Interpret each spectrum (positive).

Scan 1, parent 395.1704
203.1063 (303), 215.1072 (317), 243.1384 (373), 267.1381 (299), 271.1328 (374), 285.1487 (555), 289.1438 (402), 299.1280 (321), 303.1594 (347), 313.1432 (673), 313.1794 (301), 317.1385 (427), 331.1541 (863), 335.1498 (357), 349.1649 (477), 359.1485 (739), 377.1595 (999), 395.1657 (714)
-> Unknown. Retention time: 6.0 min.

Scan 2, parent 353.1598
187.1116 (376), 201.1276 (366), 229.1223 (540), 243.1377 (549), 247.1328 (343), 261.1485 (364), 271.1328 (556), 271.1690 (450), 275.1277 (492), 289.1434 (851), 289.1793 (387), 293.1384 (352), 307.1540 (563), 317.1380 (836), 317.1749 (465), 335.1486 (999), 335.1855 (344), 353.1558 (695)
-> No annotation. Retention time: 6.2 min.

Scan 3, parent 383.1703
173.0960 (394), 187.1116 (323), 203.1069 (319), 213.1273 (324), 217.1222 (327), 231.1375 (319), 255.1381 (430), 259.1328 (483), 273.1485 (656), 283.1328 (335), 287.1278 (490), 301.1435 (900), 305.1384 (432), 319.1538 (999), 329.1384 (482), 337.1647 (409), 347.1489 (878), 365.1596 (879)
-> Main product ions: 365.1596 C19H25O7+, 319.1538 C18H23O5+, 301.1435 C18H21O4+. Ion C19H27O8+, likely [M+H]+ of C19H26O8; structure open. (p = 0.94). Retention time: 5.7 min.

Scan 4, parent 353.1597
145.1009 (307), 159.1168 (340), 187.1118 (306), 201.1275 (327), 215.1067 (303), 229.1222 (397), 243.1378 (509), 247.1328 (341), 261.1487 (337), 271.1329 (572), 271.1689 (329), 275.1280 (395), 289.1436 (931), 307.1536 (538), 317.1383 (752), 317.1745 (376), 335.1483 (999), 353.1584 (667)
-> Main product ions: 335.1483 C18H23O6+, 317.1383 C18H21O5+, 307.1536 C17H23O5+, 289.1436 C17H21O4+, 271.1329 C17H19O3+, 243.1378 C16H19O2+. Ion C18H25O7+, likely [M+H]+ of C18H24O7; structure open. (p = 0.92). Retention time: 6.0 min.

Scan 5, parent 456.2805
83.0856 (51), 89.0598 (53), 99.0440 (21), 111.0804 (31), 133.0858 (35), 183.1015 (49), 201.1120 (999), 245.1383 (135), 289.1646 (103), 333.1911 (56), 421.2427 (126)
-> Ion C20H42NO10+, likely [M+NH4]+ of C20H38O10; structure open. (p = 0.99). Retention time: 5.8 min.
Candidates for C20H38O10 [M+NH4]+, with the chance of each: O=C(O)CCCCCCC(=O)OCCOCCOCCOCCOCCOCCO (in silico): 0.18 | other: 0.82

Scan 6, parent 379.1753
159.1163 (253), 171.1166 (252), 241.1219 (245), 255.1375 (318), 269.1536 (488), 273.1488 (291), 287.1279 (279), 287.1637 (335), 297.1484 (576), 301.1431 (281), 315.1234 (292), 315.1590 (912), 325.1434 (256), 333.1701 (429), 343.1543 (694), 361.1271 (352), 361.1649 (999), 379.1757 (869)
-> Fragments: 361.1649 C20H25O6+, 315.1590 C19H23O4+. Ion C20H27O7+, likely [M+H]+ of C20H26O7; structure open. (p = 0.94). Retention time: 5.8 min.

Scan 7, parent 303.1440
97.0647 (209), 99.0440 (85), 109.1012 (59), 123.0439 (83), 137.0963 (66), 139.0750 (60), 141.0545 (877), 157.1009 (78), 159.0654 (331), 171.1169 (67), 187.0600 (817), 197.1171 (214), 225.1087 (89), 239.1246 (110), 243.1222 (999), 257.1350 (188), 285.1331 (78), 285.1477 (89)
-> Fragment formulas: 243.1222 C12H19O5+, 141.0545 C7H9O3+. Ion C14H23O7+, likely [M+H]+ of C14H22O7; structure open. (p = 0.76). Retention time: 6.1 min.

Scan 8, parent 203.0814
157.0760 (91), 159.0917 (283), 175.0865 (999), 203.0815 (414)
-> Main product ions: 175.0865 C10H11N2O+, 159.0917 C10H11N2+, 157.0760 C10H9N2+. Ion C11H11N2O2+, likely [M+H]+ of C11H10N2O2; structure open. (p = 0.97). Retention time: 5.8 min.
Candidates for C11H10N2O2 [M+H]+, with the chance of each: 6,7-dimethylquinoxaline-2-carboxylic acid, Cc1cc2ncc(C(=O)O)nc2cc1C: 0.29 | other: 0.71

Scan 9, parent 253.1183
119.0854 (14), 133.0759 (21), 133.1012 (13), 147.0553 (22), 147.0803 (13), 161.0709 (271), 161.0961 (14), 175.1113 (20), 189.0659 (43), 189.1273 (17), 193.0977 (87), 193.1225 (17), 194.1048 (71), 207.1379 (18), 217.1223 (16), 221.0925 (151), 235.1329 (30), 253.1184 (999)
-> Assigned ions: 221.0925 C11H13N2O3+, 193.0977 C10H13N2O2+, 161.0709 C9H9N2O+. Ion C12H17N2O4+, likely [M+H]+ of C12H16N2O4; structure open. (p = 0.98). Retention time: 5.6 min.
Candidates for C12H16N2O4 [M+H]+, with the chance of each: methyl 3-[5-(3-methoxy-3-oxopropyl)pyrazin-2-yl]propanoate, COC(=O)CCc1cnc(CCC(=O)OC)cn1: 0.11 | other: 0.89

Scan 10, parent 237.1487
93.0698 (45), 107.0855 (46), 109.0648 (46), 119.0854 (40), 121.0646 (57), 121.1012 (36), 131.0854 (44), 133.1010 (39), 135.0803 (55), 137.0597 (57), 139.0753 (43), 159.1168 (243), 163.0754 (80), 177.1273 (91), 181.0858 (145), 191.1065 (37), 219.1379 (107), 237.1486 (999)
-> Ion C14H21O3+, likely [M+H]+ of C14H20O3; structure open. (p = 0.90). Retention time: 6.1 min.

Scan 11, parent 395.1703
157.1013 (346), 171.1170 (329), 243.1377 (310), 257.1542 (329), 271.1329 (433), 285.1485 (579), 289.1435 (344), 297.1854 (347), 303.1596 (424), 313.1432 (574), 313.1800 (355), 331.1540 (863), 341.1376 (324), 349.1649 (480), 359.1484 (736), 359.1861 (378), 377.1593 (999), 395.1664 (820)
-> Unassigned. Retention time: 6.2 min.

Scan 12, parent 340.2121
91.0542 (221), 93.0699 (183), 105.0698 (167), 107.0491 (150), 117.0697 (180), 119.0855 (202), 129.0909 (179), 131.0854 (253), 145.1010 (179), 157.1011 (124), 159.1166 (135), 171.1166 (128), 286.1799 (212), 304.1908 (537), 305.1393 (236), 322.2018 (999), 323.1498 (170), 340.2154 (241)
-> Peaks explained: 322.2018 C18H28NO4+, 304.1908 C18H26NO3+. Composition C18H30NO5+; not identified further. (p = 1.00). Retention time: 6.2 min.

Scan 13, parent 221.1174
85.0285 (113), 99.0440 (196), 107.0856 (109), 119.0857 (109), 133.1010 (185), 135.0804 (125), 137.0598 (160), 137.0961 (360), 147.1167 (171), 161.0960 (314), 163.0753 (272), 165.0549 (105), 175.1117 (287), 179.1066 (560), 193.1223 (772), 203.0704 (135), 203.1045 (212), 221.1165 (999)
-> Composition C13H17O3+; not identified further. (p = 1.00). Retention time: 6.1 min.

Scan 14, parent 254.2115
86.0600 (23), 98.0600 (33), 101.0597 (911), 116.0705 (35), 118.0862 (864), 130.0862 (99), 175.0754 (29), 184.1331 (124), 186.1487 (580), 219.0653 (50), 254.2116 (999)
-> Composition C15H28NO2+; not identified further. (p = 1.00). Retention time: 5.8 min.

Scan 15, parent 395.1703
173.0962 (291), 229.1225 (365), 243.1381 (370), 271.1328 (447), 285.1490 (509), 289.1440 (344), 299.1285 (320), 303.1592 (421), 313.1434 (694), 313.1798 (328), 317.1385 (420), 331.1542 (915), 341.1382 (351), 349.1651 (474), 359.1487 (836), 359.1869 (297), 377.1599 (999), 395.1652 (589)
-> Unassigned. Retention time: 6.1 min.

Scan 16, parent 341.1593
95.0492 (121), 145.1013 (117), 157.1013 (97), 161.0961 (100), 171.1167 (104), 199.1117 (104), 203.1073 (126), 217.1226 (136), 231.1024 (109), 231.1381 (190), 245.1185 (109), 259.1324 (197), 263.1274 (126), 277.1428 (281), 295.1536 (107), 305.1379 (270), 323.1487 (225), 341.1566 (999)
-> No annotation. Retention time: 5.7 min.

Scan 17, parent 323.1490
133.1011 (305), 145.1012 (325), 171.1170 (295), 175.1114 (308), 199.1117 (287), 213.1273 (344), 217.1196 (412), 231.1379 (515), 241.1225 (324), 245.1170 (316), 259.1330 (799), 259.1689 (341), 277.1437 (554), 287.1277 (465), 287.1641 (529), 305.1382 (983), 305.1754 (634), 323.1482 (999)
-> Assigned ions: 305.1382 C17H21O5+, 287.1277 C17H19O4+, 277.1437 C16H21O4+, 259.1330 C16H19O3+, 231.1379 C15H19O2+, 213.1273 C15H17O+. Ion C17H23O6+, likely [M+H]+ of C17H22O6; structure open. (p = 0.91). Retention time: 6.0 min.

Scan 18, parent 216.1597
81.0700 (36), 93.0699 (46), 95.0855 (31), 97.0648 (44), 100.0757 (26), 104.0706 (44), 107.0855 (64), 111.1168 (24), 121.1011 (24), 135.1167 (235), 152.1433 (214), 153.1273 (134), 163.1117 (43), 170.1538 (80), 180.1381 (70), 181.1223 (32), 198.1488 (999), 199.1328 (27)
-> Level 3: related to the [M+H]+ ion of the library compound, CCCC(C)CC(CN)CC(=O)O, with +CO (+27.9949 Da). Formula C11H21NO3, [M+H]+. The scaffold is a hypothesis. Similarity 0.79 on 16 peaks. Retention time: 5.8 min.

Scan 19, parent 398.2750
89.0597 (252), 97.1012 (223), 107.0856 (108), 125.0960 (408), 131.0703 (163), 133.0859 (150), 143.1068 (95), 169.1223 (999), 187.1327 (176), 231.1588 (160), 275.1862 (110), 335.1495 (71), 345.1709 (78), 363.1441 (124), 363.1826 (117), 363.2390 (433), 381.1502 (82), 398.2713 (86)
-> Peaks explained: 169.1223 C10H17O2+, 125.0960 C8H13O+, 89.0597 C4H9O2+. Ion C18H40NO8+, likely [M+NH4]+ of C18H36O8; structure open. (p = 0.96). Retention time: 6.1 min.

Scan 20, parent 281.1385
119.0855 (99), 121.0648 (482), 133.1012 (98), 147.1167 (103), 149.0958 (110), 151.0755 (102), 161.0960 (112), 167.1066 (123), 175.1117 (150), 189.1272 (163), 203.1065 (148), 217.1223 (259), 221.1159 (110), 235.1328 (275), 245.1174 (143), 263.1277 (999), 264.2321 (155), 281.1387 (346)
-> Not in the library, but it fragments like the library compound (CC1C(=O)OC2C3=C(CO)C(=O)C=CC3(C)CCC12) offset by +18.0106 = +H2O. Ion formula C15H21O5+. The scaffold is a hypothesis. Retention time: 6.1 min.

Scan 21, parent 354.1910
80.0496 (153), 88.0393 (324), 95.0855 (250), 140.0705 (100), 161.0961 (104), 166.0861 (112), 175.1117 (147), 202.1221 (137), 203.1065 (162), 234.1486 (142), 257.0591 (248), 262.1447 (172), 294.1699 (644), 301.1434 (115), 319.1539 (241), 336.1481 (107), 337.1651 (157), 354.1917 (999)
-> Ion C18H28NO6+, likely [M+H]+ of C18H27NO6; structure open. (p = 0.92). Retention time: 5.7 min.
Candidates for C18H27NO6 [M+H]+, with the chance of each: COC(=O)CC1C(C(C)=CC=CC(C)C(=O)OC)CNC1C(=O)OC (in silico): 0.14 | other: 0.86

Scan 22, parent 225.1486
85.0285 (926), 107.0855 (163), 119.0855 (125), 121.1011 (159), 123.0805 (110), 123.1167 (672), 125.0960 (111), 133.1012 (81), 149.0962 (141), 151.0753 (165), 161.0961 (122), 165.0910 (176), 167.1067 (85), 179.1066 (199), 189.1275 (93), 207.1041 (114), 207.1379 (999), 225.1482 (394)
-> Composition C13H21O3+; not identified further. (p = 1.00). Retention time: 5.9 min.

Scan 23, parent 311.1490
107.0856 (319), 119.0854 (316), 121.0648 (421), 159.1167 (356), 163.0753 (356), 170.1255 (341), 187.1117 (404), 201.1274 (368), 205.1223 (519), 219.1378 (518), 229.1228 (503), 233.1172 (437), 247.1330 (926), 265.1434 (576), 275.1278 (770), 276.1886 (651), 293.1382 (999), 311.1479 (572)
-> Main product ions: 293.1382 C16H21O5+, 247.1330 C15H19O3+. Ion C16H23O6+, likely [M+H]+ of C16H22O6; structure open. (p = 0.93). Retention time: 5.7 min.

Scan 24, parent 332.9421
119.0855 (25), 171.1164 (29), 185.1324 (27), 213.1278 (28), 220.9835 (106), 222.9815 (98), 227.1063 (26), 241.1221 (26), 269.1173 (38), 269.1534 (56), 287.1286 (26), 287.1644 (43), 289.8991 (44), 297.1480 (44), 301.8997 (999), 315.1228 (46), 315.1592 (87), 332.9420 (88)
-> Unassigned. Retention time: 6.3 min.

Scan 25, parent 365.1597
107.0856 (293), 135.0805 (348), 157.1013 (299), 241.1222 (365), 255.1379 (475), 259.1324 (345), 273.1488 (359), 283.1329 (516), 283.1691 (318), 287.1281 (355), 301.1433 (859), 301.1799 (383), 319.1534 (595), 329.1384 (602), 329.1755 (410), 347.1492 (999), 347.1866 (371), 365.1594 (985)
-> Fragments: 347.1492 C19H23O6+, 329.1384 C19H21O5+, 319.1534 C18H23O5+, 301.1433 C18H21O4+, 283.1329 C18H19O3+, 255.1379 C17H19O2+. Composition C19H25O7+; not identified further. (p = 1.00). Retention time: 5.9 min.

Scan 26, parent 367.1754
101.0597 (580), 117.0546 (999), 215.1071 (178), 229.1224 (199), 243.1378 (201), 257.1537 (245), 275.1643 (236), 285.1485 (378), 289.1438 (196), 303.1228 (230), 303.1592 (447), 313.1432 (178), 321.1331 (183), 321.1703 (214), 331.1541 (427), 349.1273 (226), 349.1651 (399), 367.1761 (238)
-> Ion C19H27O7+, likely [M+H]+ of C19H26O7; structure open. (p = 0.83). Retention time: 5.8 min.

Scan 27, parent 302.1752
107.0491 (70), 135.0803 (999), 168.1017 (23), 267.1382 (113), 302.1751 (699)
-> Main product ions: 267.1382 C18H19O2+, 135.0803 C9H11O+, 107.0491 C7H7O+. Composition C18H24NO3+; not identified further. Class: Benzene and substituted derivatives. (p = 1.00). Retention time: 6.0 min.

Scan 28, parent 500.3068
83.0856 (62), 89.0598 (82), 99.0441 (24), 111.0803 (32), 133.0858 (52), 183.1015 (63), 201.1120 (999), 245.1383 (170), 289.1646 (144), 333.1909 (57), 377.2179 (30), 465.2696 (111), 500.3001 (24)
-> Fragment formulas: 245.1383 C12H21O5+, 201.1120 C10H17O4+. Ion C22H46NO11+, likely [M+NH4]+ of C22H42O11; structure open. (p = 0.97). Retention time: 6.0 min.

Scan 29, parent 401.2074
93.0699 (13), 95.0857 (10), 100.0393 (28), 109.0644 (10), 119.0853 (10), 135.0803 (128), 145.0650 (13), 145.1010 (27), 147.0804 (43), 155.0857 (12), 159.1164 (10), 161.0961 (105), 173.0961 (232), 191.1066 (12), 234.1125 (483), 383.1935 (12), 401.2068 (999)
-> Fragments: 234.1125 C13H16NO3+, 173.0961 C12H13O+. Ion C22H29N2O5+, likely [M+H]+ of C22H28N2O5; structure open. (p = 0.86). Retention time: 6.2 min.
Candidates for C22H28N2O5 [M+H]+, with the chance of each: CC(Cc1ccc(OCC2CNC(=O)O2)cc1)NCC(O)COc1ccccc1 (in silico): 0.20 | other: 0.80

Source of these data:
Source given for the study: environmental samples
Acquired on: Q Exactive
Study design: Ocean dissolved organic matter (DOM) from a coastal pier was extracted on PPL sorbent at different sample pH values to optimize extraction. Duplicate extractions at pH 3 to 6 are compared, with blanks included.
Preparation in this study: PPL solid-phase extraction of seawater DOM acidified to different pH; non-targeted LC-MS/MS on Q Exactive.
Extract: PPL solid-phase extraction at pH 5
Material: seawater dissolved organic matter
Setting: coastal pier, seawater
Treatment: sample pH 5 before extraction
Title: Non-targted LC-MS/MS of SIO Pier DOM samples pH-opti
